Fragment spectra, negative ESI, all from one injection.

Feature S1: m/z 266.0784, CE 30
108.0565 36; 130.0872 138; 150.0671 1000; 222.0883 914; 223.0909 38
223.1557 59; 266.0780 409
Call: C11H12N3O5-; most likely C11H13N3O5 as [M-H]-. No structure assigned. Likely class: Carboxylic acids and derivatives. Confidence 0.91. Elutes at 79 s.
Peak assignments: 150.0671 C7H8N3O-; 222.0883 C10H12N3O3-; 266.0780 C11H12N3O5- precursor

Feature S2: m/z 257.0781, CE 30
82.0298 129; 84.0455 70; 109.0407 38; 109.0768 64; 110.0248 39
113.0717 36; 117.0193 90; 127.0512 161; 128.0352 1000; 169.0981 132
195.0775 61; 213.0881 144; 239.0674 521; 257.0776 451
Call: The ion is C10H13N2O6-. Likely class: Carboxylic acids and derivatives. Confidence 1.00. Elutes at 80 s.
Peak assignments: 82.0298 C4H4NO-; 84.0455 C4H6NO-; 109.0768 C6H9N2-; 117.0193 C4H5O4-; 127.0512 C5H7N2O2-; 128.0352 C5H6NO3-; 169.0981 C8H13N2O2-; 195.0775 C9H11N2O3-; 213.0881 C9H13N2O4-; 239.0674 C10H11N2O5-; 257.0776 C10H13N2O6- precursor

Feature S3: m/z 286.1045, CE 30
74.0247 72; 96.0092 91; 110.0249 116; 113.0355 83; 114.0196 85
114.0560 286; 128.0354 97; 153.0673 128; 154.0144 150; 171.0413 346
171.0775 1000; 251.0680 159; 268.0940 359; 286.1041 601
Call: The ion is C11H16N3O6-. Confidence 1.00. Elutes at 80 s.
Peak assignments: 74.0247 C2H4NO2-; 96.0092 C4H2NO2-; 110.0249 C5H4NO2-; 113.0355 C4H5N2O2-; 114.0196 C4H4NO3-; 114.0560 C5H8NO2-; 128.0354 C5H6NO3-; 153.0673 C7H9N2O2-; 154.0144 C6H4NO4-; 171.0413 C6H7N2O4-; 171.0775 C7H11N2O3-; 251.0680 C11H11N2O5-; 268.0940 C11H14N3O5-; 286.1041 C11H16N3O6- precursor

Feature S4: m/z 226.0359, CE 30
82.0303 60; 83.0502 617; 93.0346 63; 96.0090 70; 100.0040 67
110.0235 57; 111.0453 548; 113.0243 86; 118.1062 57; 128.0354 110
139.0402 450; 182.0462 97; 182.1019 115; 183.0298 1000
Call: The ion is C9H8NO6-. Confidence 0.95. Elutes at 81 s.
Peak assignments: 82.0303 C4H4NO-; 93.0346 C6H5O-; 96.0090 C4H2NO2-; 100.0040 C3H2NO3-; 111.0453 C6H7O2-; 113.0243 C5H5O3-; 128.0354 C5H6NO3-; 139.0402 C7H7O3-; 182.0462 C8H8NO4-; 183.0298 C8H7O5-

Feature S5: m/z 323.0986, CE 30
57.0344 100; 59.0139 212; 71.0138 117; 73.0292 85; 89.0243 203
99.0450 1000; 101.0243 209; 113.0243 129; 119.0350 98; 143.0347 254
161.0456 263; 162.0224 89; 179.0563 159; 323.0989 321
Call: The ion is C12H19O10-. Likely class: Fatty Acyls. Confidence 1.00. Elutes at 82 s.
Peak assignments: 57.0344 C3H5O-; 59.0139 C2H3O2-; 71.0138 C3H3O2-; 73.0292 C3H5O2-; 89.0243 C3H5O3-; 99.0450 C5H7O2-; 101.0243 C4H5O3-; 113.0243 C5H5O3-; 119.0350 C4H7O4-; 143.0347 C6H7O4-; 161.0456 C6H9O5-; 179.0563 C6H11O6-; 323.0989 C12H19O10- precursor

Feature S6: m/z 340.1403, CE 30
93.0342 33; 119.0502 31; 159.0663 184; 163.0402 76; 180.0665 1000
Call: The ion is C16H22NO7-. Likely class: Carboxylic acids and derivatives. Confidence 0.99. Elutes at 82 s.
Peak assignments: 159.0663 C7H11O4-; 163.0402 C9H7O3-; 180.0665 C9H10NO3-

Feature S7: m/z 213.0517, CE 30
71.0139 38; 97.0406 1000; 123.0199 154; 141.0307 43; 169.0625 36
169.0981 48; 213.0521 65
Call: Tentative composition C8H9N2O5-. Confidence 0.74. Elutes at 83 s.
Peak assignments: 97.0406 C4H5N2O-; 123.0199 C5H3N2O2-; 141.0307 C5H5N2O3-; 213.0521 C8H9N2O5- precursor

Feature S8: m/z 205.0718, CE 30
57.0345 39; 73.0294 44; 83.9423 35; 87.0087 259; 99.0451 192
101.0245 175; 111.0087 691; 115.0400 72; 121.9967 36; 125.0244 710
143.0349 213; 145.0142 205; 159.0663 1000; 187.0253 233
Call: The ion is C8H13O6-. Confidence 1.00. Elutes at 84 s.
Peak assignments: 73.0294 C3H5O2-; 87.0087 C3H3O3-; 99.0451 C5H7O2-; 101.0245 C4H5O3-; 111.0087 C5H3O3-; 115.0400 C5H7O3-; 125.0244 C6H5O3-; 143.0349 C6H7O4-; 145.0142 C5H5O5-; 159.0663 C7H11O4-

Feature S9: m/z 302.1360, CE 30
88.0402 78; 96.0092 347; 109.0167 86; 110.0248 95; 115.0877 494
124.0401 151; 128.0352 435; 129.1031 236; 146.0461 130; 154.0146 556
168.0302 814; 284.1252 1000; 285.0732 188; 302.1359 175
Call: C12H20N3O6-; most likely C12H21N3O6 as [M-H]-. No structure assigned. Likely class: Polypeptides. Confidence 0.97. Elutes at 84 s.
Structure candidates for C12H21N3O6 [M-H]-, most likely first: Val-Asp-Ala, CC(NC(=O)C(CC(=O)O)NC(=O)C(N)C(C)C)C(=O)O, p=18%; not listed, p=82%
Peak assignments: 88.0402 C3H6NO2-; 96.0092 C4H2NO2-; 110.0248 C5H4NO2-; 115.0877 C5H11N2O-; 124.0401 C6H6NO2-; 128.0352 C5H6NO3-; 129.1031 C6H13N2O-; 146.0461 C5H8NO4-; 154.0146 C6H4NO4-; 168.0302 C7H6NO4-; 284.1252 C12H18N3O5-; 302.1359 C12H20N3O6- precursor

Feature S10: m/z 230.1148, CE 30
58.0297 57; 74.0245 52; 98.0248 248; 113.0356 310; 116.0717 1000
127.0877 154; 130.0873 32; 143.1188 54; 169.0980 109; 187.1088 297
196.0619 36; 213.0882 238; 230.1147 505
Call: The ion is C9H16N3O4-. Likely class: Carboxylic acids and derivatives. Confidence 1.00. Elutes at 84 s.
Peak assignments: 58.0297 C2H4NO-; 74.0245 C2H4NO2-; 98.0248 C4H4NO2-; 113.0356 C4H5N2O2-; 116.0717 C5H10NO2-; 127.0877 C6H11N2O-; 143.1188 C7H15N2O-; 169.0980 C8H13N2O2-; 187.1088 C8H15N2O3-; 213.0882 C9H13N2O4-; 230.1147 C9H16N3O4- precursor

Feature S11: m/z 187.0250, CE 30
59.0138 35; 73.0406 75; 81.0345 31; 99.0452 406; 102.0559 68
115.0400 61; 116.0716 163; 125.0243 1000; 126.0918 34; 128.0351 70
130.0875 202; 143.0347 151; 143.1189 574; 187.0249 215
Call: C7H7O6-; most likely C7H8O6 as [M-H]-. No structure assigned. Confidence 0.95. Elutes at 85 s.
Peak assignments: 99.0452 C5H7O2-; 115.0400 C5H7O3-; 125.0243 C6H5O3-; 143.0347 C6H7O4-; 187.0249 C7H7O6- precursor

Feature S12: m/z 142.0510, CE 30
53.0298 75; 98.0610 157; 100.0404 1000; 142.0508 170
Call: C6H8NO3-; most likely C6H9NO3 as [M-H]-. No structure assigned. Likely class: Carboxylic acids and derivatives. Confidence 0.99. Elutes at 86 s.
Structure candidates for C6H9NO3 [M-H]-, most likely first: 1-acetylazetidine-2-carboxylic acid, CC(=O)N1CCC1C(=O)O, p=9%; 1-acetamidocyclopropane-1-carboxylic acid, CC(=O)NC1(C(=O)O)CC1, p=6%; 2-acetamidobut-2-enoic acid, CC=C(NC(C)=O)C(=O)O, p=4%; not listed, p=81%
Peak assignments: 98.0610 C5H8NO-; 100.0404 C4H6NO2-; 142.0508 C6H8NO3- precursor

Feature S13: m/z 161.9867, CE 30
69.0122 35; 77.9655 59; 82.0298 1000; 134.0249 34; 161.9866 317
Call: Acesulfame, CC1=CC(=O)NS(=O)(=O)O1; C4H5NO4S, [M-H]-. No standard was run. Likely class: Organic sulfuric acids and derivatives. Confidence 0.94. Elutes at 87 s.
Structure candidates for C4H5NO4S [M-H]-, most likely first: Acesulfame, CC1=CC(=O)NS(=O)(=O)O1, p=94%; not listed, p=6%
Peak assignments: 82.0298 C4H4NO-; 161.9866 C4H4NO4S- precursor

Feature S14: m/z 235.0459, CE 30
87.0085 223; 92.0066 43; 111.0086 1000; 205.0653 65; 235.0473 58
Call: The ion is C8H11O8-. Likely class: Carboxylic acids and derivatives. Confidence 0.92. Elutes at 87 s.
Peak assignments: 87.0085 C3H3O3-; 111.0086 C5H3O3-; 235.0473 C8H11O8- precursor

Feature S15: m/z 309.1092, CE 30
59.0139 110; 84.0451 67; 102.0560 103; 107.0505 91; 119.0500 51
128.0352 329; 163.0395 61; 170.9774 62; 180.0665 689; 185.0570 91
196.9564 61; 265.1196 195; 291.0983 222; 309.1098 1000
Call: The ion is C14H17N2O6-. Likely class: Carboxylic acids and derivatives. Confidence 1.00. Elutes at 87 s.
Peak assignments: 59.0139 C2H3O2-; 84.0451 C4H6NO-; 102.0560 C4H8NO2-; 107.0505 C7H7O-; 119.0500 C8H7O-; 128.0352 C5H6NO3-; 163.0395 C9H7O3-; 180.0665 C9H10NO3-; 185.0570 C7H9N2O4-; 265.1196 C13H17N2O4-; 291.0983 C14H15N2O5-; 309.1098 C14H17N2O6- precursor

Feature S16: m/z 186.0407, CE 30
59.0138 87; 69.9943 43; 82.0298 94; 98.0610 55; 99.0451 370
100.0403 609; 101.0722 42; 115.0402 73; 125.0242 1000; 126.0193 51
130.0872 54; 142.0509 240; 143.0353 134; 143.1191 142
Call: C7H8NO5-; most likely C7H9NO5 as [M-H]-. No structure assigned. Confidence 0.92. Elutes at 89 s.
Structure candidates for C7H9NO5 [M-H]-, most likely first: 2-acetamidopent-2-enedioic acid, CC(=O)NC(=CCC(=O)O)C(=O)O, p=18%; Macpca, O=C(O)CC(=O)NC1(C(=O)O)CC1, p=15%; not listed, p=67%
Peak assignments: 59.0138 C2H3O2-; 69.9943 C2NO2-; 82.0298 C4H4NO-; 98.0610 C5H8NO-; 99.0451 C5H7O2-; 100.0403 C4H6NO2-; 115.0402 C5H7O3-; 125.0242 C6H5O3-; 126.0193 C5H4NO3-; 142.0509 C6H8NO3-; 143.0353 C6H7O4-

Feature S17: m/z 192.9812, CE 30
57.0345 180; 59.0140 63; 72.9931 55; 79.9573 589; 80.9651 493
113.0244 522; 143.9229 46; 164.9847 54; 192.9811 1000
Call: C5H5O6S-; most likely C5H6O6S as [M-H]-. No structure assigned. Confidence 0.96. Elutes at 91 s.
Peak assignments: 57.0345 C3H5O-; 59.0140 C2H3O2-; 72.9931 C2HO3-; 80.9651 HO3S-; 113.0244 C5H5O3-; 192.9811 C5H5O6S- precursor

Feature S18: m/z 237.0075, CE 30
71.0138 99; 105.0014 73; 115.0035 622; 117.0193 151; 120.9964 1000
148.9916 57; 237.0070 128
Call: The ion is C7H9O7S-. Confidence 1.00. Elutes at 92 s.
Peak assignments: 71.0138 C3H3O2-; 105.0014 C3H5O2S-; 115.0035 C4H3O4-; 117.0193 C4H5O4-; 120.9964 C3H5O3S-; 148.9916 C4H5O4S-; 237.0070 C7H9O7S- precursor

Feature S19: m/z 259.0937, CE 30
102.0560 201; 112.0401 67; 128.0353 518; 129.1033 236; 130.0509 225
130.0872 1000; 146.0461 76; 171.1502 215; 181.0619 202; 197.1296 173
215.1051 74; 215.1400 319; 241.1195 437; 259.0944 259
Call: The ion is C10H15N2O6-. Likely class: Carboxylic acids and derivatives. Confidence 0.99. Elutes at 92 s.
Peak assignments: 102.0560 C4H8NO2-; 112.0401 C5H6NO2-; 128.0353 C5H6NO3-; 129.1033 C6H13N2O-; 130.0509 C5H8NO3-; 130.0872 C6H12NO2-; 146.0461 C5H8NO4-; 181.0619 C8H9N2O3-; 259.0944 C10H15N2O6- precursor

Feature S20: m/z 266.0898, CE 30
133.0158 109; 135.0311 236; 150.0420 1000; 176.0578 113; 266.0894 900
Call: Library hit: 2'-Deoxyguanosine; C10H13N5O4; [M-H]-; c1(=N)nc(O)c2ncn(C3CC(O)C(CO)O3)c2[nH]1. Belongs to Nucleosides, nucleotides, and analogues / Purine nucleosides. Elutes at 96 s.
Peak assignments: 150.0420 C5H4N5O- from *n1cnc2c(O)nc(=N)[nH]c21; 176.0578 C7H6N5O-; 266.0894 C10H12N5O4- precursor

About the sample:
Acquired on: Thermo Scientific Q Exactive Plus
